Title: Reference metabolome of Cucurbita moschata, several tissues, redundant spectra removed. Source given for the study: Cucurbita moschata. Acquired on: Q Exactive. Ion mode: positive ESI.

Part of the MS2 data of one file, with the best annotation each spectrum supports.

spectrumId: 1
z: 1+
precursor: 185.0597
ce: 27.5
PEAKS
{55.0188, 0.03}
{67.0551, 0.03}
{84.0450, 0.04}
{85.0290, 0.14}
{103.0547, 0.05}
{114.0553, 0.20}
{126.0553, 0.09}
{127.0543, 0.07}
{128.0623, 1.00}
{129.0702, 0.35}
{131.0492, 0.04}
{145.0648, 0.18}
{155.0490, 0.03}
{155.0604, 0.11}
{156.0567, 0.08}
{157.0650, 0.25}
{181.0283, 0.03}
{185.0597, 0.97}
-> The ion is C12H9O2+.
Peak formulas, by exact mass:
85.0290: C4H5O2+
103.0547: C8H7+ loss of C4H2O2
127.0543: C10H7+ loss of C2H2O2
128.0623: C10H8+•
129.0702: C10H9+ loss of C2O2
131.0492: C9H7O+ loss of C3H2O
157.0650: C11H9O+ loss of CO
185.0597: C12H9O2+ (precursor)

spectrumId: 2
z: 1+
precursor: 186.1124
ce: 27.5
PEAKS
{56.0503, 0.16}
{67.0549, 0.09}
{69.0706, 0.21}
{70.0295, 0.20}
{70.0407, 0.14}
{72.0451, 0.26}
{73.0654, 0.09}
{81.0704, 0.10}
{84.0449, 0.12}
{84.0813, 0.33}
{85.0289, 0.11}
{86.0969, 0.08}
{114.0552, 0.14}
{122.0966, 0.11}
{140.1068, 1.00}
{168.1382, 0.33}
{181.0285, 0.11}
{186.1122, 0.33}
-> The ion is C9H16NO3+.
Peak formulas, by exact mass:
56.0503: C3H6N+
67.0549: C5H7+
69.0706: C5H9+
70.0295: C3H4NO+
72.0451: C3H6NO+
73.0654: C4H9O+
81.0704: C6H9+
84.0449: C4H6NO+
84.0813: C5H10N+
85.0289: C4H5O2+
86.0969: C5H12N+
114.0552: C5H8NO2+ loss of C4H8O
122.0966: C8H12N+ loss of CH2O2 + H2O
140.1068: C8H14NO+ loss of CH2O2
186.1122: C9H16NO3+ (precursor)

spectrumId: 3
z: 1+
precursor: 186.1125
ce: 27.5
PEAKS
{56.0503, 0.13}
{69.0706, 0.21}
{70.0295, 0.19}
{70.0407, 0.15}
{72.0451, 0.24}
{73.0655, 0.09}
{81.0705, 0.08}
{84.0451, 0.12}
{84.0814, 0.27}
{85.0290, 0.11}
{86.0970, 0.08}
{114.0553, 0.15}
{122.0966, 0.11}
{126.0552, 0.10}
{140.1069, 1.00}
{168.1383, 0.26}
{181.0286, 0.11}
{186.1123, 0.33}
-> The ion is C9H16NO3+.
Peak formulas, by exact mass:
56.0503: C3H6N+
69.0706: C5H9+
70.0295: C3H4NO+
72.0451: C3H6NO+
73.0655: C4H9O+
81.0705: C6H9+
84.0451: C4H6NO+
84.0814: C5H10N+
85.0290: C4H5O2+
86.0970: C5H12N+
114.0553: C5H8NO2+ loss of C4H8O
122.0966: C8H12N+ loss of CH2O2 + H2O
126.0552: C6H8NO2+ loss of C3H8O
140.1069: C8H14NO+ loss of CH2O2
186.1123: C9H16NO3+ (precursor)

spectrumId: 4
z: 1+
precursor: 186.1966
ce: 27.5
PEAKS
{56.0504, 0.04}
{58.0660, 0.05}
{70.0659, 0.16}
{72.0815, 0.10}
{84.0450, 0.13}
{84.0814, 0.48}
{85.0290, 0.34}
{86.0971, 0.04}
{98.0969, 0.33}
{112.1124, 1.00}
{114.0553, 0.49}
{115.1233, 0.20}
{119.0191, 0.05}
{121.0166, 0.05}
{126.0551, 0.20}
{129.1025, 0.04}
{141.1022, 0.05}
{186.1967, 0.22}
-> Ion C10H24N3+, likely [M+H]+ of C10H23N3; structure open.
Peak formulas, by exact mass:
58.0660: C3H8N+
70.0659: C4H8N+
72.0815: C4H10N+
84.0814: C5H10N+
98.0969: C6H12N+ loss of C4H12N2
112.1124: C7H14N+ loss of C3H10N2
115.1233: C6H15N2+ loss of C4H9N
186.1967: C10H24N3+ (precursor)

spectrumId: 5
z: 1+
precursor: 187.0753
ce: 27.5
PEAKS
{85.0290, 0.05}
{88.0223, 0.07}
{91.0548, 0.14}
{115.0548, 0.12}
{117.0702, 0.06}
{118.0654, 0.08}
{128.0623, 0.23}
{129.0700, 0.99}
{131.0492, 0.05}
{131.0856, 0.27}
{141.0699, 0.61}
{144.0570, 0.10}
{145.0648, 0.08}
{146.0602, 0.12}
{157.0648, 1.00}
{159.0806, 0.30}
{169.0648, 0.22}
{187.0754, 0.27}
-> The ion is C12H11O2+.
Peak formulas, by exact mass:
85.0290: C4H5O2+
91.0548: C7H7+ loss of C5H4O2
115.0548: C9H7+ loss of C3H4O2
117.0702: C9H9+ loss of C3H2O2
128.0623: C10H8+•
129.0700: C10H9+ loss of C2H2O2
131.0492: C9H7O+ loss of C3H4O
131.0856: C10H11+ loss of C2O2
141.0699: C11H9+ loss of CH2O2
144.0570: C10H8O+•
145.0648: C10H9O+ loss of C2H2O
157.0648: C11H9O+ loss of CH2O
159.0806: C11H11O+ loss of CO
169.0648: C12H9O+ loss of H2O
187.0754: C12H11O2+ (precursor)

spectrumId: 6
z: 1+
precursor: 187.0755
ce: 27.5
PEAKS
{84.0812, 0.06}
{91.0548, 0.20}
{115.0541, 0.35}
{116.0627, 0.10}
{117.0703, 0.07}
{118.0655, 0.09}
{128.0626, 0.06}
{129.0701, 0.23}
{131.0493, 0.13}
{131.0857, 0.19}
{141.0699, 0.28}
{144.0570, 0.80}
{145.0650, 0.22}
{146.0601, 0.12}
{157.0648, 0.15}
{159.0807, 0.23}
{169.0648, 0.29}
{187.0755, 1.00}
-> The ion is C12H11O2+.
Peak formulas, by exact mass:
91.0548: C7H7+ loss of C5H4O2
115.0541: C9H7+ loss of C3H4O2
116.0627: C9H8+•
117.0703: C9H9+ loss of C3H2O2
129.0701: C10H9+ loss of C2H2O2
131.0493: C9H7O+ loss of C3H4O
131.0857: C10H11+ loss of C2O2
141.0699: C11H9+ loss of CH2O2
144.0570: C10H8O+•
145.0650: C10H9O+ loss of C2H2O
157.0648: C11H9O+ loss of CH2O
159.0807: C11H11O+ loss of CO
169.0648: C12H9O+ loss of H2O
187.0755: C12H11O2+ (precursor)

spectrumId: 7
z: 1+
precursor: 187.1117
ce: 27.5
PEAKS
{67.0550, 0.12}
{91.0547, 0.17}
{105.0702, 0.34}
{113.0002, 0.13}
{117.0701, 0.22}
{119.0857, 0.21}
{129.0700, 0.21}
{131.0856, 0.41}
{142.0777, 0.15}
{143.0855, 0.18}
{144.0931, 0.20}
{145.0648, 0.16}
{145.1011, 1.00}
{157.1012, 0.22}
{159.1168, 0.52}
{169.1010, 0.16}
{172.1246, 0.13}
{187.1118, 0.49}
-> The ion is C13H15O+.
Peak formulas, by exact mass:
67.0550: C5H7+
91.0547: C7H7+ loss of C6H8O
105.0702: C8H9+ loss of C5H6O
117.0701: C9H9+ loss of C4H6O
119.0857: C9H11+ loss of C4H4O
129.0700: C10H9+ loss of C3H6O
131.0856: C10H11+ loss of C3H4O
142.0777: C11H10+•
143.0855: C11H11+ loss of C2H4O
144.0931: C11H12+•
145.0648: C10H9O+ loss of C3H6
145.1011: C11H13+ loss of C2H2O
157.1012: C12H13+ loss of CH2O
159.1168: C12H15+ loss of CO
169.1010: C13H13+ loss of H2O
187.1118: C13H15O+ (precursor)

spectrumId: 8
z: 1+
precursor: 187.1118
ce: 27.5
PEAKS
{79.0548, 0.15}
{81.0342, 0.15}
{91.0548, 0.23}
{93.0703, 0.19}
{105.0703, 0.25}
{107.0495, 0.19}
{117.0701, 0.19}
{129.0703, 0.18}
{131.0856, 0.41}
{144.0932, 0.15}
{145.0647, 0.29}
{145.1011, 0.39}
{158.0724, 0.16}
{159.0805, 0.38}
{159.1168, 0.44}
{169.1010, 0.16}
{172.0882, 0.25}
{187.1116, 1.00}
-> The ion is C13H15O+.
Peak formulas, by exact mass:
79.0548: C6H7+
81.0342: C5H5O+
91.0548: C7H7+ loss of C6H8O
93.0703: C7H9+ loss of C6H6O
105.0703: C8H9+ loss of C5H6O
107.0495: C7H7O+ loss of C6H8
117.0701: C9H9+ loss of C4H6O
129.0703: C10H9+ loss of C3H6O
131.0856: C10H11+ loss of C3H4O
144.0932: C11H12+•
145.0647: C10H9O+ loss of C3H6
145.1011: C11H13+ loss of C2H2O
158.0724: C11H10O+•
159.0805: C11H11O+ loss of C2H4
159.1168: C12H15+ loss of CO
169.1010: C13H13+ loss of H2O
172.0882: C12H12O+•
187.1116: C13H15O+ (precursor)

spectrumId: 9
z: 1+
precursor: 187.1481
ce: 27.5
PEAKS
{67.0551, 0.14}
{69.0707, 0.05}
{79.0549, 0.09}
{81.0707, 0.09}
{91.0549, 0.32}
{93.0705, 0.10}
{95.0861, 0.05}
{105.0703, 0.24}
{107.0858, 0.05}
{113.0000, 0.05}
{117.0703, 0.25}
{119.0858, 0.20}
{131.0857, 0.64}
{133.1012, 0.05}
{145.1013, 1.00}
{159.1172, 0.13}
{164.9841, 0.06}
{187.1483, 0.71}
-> The ion is C14H19+.
Peak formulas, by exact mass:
67.0551: C5H7+
69.0707: C5H9+
79.0549: C6H7+
81.0707: C6H9+
91.0549: C7H7+ loss of C7H12
93.0705: C7H9+ loss of C7H10
95.0861: C7H11+ loss of C7H8
105.0703: C8H9+ loss of C6H10
107.0858: C8H11+ loss of C6H8
117.0703: C9H9+ loss of C5H10
119.0858: C9H11+ loss of C5H8
131.0857: C10H11+ loss of C4H8
133.1012: C10H13+ loss of C4H6
145.1013: C11H13+ loss of C3H6
159.1172: C12H15+ loss of C2H4
187.1483: C14H19+ (precursor)

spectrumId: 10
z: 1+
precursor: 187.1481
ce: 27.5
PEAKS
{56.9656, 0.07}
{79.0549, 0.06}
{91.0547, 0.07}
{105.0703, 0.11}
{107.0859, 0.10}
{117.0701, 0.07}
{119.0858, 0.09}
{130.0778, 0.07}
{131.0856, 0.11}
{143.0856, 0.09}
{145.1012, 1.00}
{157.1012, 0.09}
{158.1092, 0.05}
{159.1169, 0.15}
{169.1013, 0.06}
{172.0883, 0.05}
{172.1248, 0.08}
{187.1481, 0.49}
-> The ion is C14H19+.
Peak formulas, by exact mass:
79.0549: C6H7+
91.0547: C7H7+ loss of C7H12
105.0703: C8H9+ loss of C6H10
107.0859: C8H11+ loss of C6H8
117.0701: C9H9+ loss of C5H10
119.0858: C9H11+ loss of C5H8
131.0856: C10H11+ loss of C4H8
143.0856: C11H11+ loss of C3H8
145.1012: C11H13+ loss of C3H6
157.1012: C12H13+ loss of C2H6
159.1169: C12H15+ loss of C2H4
187.1481: C14H19+ (precursor)

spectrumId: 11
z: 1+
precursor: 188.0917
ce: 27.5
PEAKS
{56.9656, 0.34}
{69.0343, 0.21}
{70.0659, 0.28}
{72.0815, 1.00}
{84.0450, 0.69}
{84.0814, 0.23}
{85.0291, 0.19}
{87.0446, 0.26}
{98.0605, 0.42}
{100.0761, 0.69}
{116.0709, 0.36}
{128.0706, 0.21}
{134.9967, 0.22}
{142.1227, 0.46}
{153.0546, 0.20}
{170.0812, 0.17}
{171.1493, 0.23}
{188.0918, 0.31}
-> The ion is C8H14NO4+.
Peak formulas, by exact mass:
69.0343: C4H5O+
70.0659: C4H8N+
72.0815: C4H10N+
84.0450: C4H6NO+
84.0814: C5H10N+
85.0291: C4H5O2+
87.0446: C4H7O2+
98.0605: C5H8NO+ loss of C3H6O3
100.0761: C5H10NO+ loss of C3H4O3
116.0709: C5H10NO2+ loss of C3H4O2
128.0706: C6H10NO2+ loss of C2H4O2
153.0546: C8H9O3+ loss of H2O + NH3
170.0812: C8H12NO3+ loss of H2O
188.0918: C8H14NO4+ (precursor)

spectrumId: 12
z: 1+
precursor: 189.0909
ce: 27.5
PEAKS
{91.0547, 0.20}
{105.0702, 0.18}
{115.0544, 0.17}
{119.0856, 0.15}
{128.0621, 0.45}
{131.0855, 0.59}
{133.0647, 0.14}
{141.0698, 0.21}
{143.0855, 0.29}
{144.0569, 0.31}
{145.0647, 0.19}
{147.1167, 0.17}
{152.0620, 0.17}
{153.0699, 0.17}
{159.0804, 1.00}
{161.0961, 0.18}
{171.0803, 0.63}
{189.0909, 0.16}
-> The ion is C12H13O2+.
Peak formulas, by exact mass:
91.0547: C7H7+ loss of C5H6O2
105.0702: C8H9+ loss of C4H4O2
115.0544: C9H7+ loss of C3H6O2
119.0856: C9H11+ loss of C3H2O2
128.0621: C10H8+•
131.0855: C10H11+ loss of C2H2O2
133.0647: C9H9O+ loss of C3H4O
141.0698: C11H9+ loss of CH4O2
143.0855: C11H11+ loss of CH2O2
144.0569: C10H8O+•
145.0647: C10H9O+ loss of C2H4O
152.0620: C12H8+•
153.0699: C12H9+ loss of 2 H2O
159.0804: C11H11O+ loss of CH2O
161.0961: C11H13O+ loss of CO
171.0803: C12H11O+ loss of H2O
189.0909: C12H13O2+ (precursor)
